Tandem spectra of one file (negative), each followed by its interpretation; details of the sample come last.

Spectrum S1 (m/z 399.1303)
59.014   100 = C2H3O2-
71.014   68 = C3H3O2-
73.030   20 = C3H5O2-
85.030   34 = C4H5O2-
89.024   19 = C3H5O3-
101.024   61 = C4H5O3-
113.025   26 = C5H5O3-
121.030   17 = C7H5O2-
161.046   29 = C6H9O5-
251.114   98 = C10H19O7-
Assignment: C18H23O10-; most likely C18H24O10 as [M-H]-. No structure assigned. Confidence 0.91. CE 27.5.

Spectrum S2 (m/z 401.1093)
87.009   72 = C3H3O3-
164.048   30 = C9H8O3-•
166.027   16 = C8H6O4-•
179.035   26 = C9H7O4-
179.071   60 = C10H11O3-
194.058   25 = C10H10O4-•
209.082   30 = C11H13O4-
265.072   100 = C13H13O6-
325.093   24 = C15H17O8- loss of C2H4O3
401.110   87 = precursor
Assignment: Composition C17H21O11-; not identified further. Confidence 1.00. CE 27.5.

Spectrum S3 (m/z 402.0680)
59.014   4 = C2H3O2-
61.988   98
89.040   1
96.960   4
101.024   3
105.035   3
108.022   2
133.030   6 = C8H5O2-
177.019   100 = C9H5O4-
339.073   12
Assignment: Best ion formula, uncertain: C15H16NO12-. Confidence 0.57. CE 27.5.

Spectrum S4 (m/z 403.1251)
59.014   86 = C2H3O2-
61.988   18
71.014   28 = C3H3O2-
85.029   17 = C4H5O2-
89.024   20 = C3H5O3-
101.024   15 = C4H5O3-
123.009   25
193.014   34 = C9H5O5-
208.038   58 = C10H8O5-•
223.061   100 = C11H11O5-
Assignment: Composition C17H23O11-; not identified further. Confidence 1.00. CE 27.5.

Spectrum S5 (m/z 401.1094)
87.009   72 = C3H3O3-
163.040   36 = C9H7O3-
164.048   24 = C9H8O3-•
178.064   27 = C10H10O3-•
179.071   43 = C10H11O3-
191.035   30 = C10H7O4-
265.072   65 = C13H13O6-
277.072   37 = C14H13O6-
295.083   66 = C14H15O7-
401.110   100 = precursor
Assignment: Composition C17H21O11-; not identified further. Confidence 0.98. CE 27.5.

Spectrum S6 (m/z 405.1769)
59.014   100 = C2H3O2-
71.014   7 = C3H3O2-
109.030   6 = C6H5O2-
125.024   12 = C6H5O3-
133.051   19 = C5H9O4-
139.113   7 = C9H15O-
183.103   46 = C10H15O3-
229.087   7
245.083   5
289.072   16 = C15H13O6-
Assignment: Composition C18H29O10-; not identified further. Confidence 0.99. CE 27.5.

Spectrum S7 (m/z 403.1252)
59.014   61 = C2H3O2-
71.014   22 = C3H3O2-
96.960   24
123.009   34
138.032   22 = C7H6O3-•
165.019   19 = C8H5O4-
193.014   41 = C9H5O5-
208.038   59 = C10H8O5-•
223.062   100 = C11H11O5-
241.072   17 = C11H13O6-
Assignment: Composition C17H23O11-; not identified further. Confidence 1.00. CE 27.5.

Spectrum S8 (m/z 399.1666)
59.014   100 = C2H3O2-
71.014   68 = C3H3O2-
85.030   32 = C4H5O2-
89.024   34 = C3H5O3-
101.024   53 = C4H5O3-
160.090   39
175.113   54 = C12H15O-
219.103   42 = C13H15O3-
251.114   87
399.170   32 = precursor
Assignment: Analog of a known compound (CC(CCC1C(C(=O)O)=CC(=O)CC1(C)C)OC1OC(CO)C(O)C(O)C1O); mass difference -2.0157, -H2. (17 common, 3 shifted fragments) Likely C19H28O9, observed as [M-H]-. The scaffold is a hypothesis. CE 27.5.

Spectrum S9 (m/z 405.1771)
59.014   59 = C2H3O2-
71.014   3
101.024   2
113.024   4
119.035   2
183.103   100 = C10H15O3-
197.118   9 = C11H17O3-
199.076   3
225.113   5 = C12H17O4-
345.156   6 = C16H25O8- loss of C2H4O2
Assignment: Composition C18H29O10-; not identified further. Confidence 0.99. CE 27.5.

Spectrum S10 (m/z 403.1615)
59.014   86 = C2H3O2-
71.014   10 = C3H3O2-
92.102   3
115.004   8 = C4H3O4-
209.119   4
225.148   2
227.129   36 = C12H19O4-
269.140   4
283.107   3
287.151   100 = C14H23O6-
Assignment: C18H27O10-; most likely C18H28O10 as [M-H]-. No structure assigned. Confidence 0.96. CE 27.5.

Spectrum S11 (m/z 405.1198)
59.014   100 = C2H3O2-
71.014   12 = C3H3O2-
87.009   10 = C3H3O3-
109.030   16 = C6H5O2-
123.045   10 = C7H7O2-
125.024   23 = C6H5O3-
133.051   52 = C5H9O4-
183.103   46 = C10H15O3-
245.082   10 = C14H13O4-
289.073   50 = C15H13O6-
Assignment: C20H21O9-; most likely C20H22O9 as [M-H]-. No structure assigned. Class: Flavonoids. Confidence 0.93. CE 27.5.

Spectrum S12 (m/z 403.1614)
59.014   90 = C2H3O2-
71.014   19 = C3H3O2-
85.029   9 = C4H5O2-
89.024   7 = C3H5O3-
101.024   11 = C4H5O3-
113.025   7 = C5H5O3-
163.077   9 = C10H11O2-
180.079   8
181.087   8 = C10H13O3-
403.162   100 = precursor
Assignment: Best ion formula, uncertain: C18H27O10-. Confidence 0.78. CE 27.5.

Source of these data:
Species named by the depositors: Cercis glabra
Instrument: Q Exactive
Study: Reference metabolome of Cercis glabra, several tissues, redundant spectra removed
